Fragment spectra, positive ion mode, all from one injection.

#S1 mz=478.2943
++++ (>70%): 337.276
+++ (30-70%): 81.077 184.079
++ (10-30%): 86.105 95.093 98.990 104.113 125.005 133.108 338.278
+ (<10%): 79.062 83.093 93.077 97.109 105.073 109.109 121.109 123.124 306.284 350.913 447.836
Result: [M+H]+ of LPE 18:2, C23H44NO7P (rule-based lipid annotation). The chain is known only by its carbons and double bonds. It comes off at 2.9 min.
Peak formulas, by exact mass: m/z 337.276 C21H37O3+

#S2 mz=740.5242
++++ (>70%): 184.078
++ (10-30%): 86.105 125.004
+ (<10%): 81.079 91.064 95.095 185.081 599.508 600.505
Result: The ion is C41H75NO8P+. It comes off at 5.4 min.
Peak formulas, by exact mass: m/z 184.078 C12H10NO+; m/z 599.508 C39H67O4+; m/z 600.505 C38H66NO4+

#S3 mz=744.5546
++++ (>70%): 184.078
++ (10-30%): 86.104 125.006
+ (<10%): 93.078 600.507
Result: Likely formula C41H78NO8P ([M+H]+, ion C41H79NO8P+). Class: Glycerophospholipids. It comes off at 5.4 min.
Peak formulas, by exact mass: m/z 184.078 C12H10NO+

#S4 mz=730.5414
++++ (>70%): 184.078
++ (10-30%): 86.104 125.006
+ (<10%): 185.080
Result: Lipid PC 32:2 (C40H76NO8P, [M+H]+); chains and positions are not fixed. It comes off at 5.1 min.
Peak formulas, by exact mass: m/z 184.078 C12H10NO+

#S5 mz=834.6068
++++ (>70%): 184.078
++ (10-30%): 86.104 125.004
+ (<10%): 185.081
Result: Lipid PC 40:6 (C48H84NO8P, [M+H]+); chains and positions are not fixed. It comes off at 5.9 min.
Peak formulas, by exact mass: m/z 184.078 C12H10NO+

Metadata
Instrument: impact
Study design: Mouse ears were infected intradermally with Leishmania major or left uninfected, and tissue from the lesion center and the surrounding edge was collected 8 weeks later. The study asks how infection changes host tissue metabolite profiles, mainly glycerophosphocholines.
Run type: pooled QC
Method: organic extract, LC-MS positive
Dataset: Leishmania major ear infection Apr 2017
MassIVE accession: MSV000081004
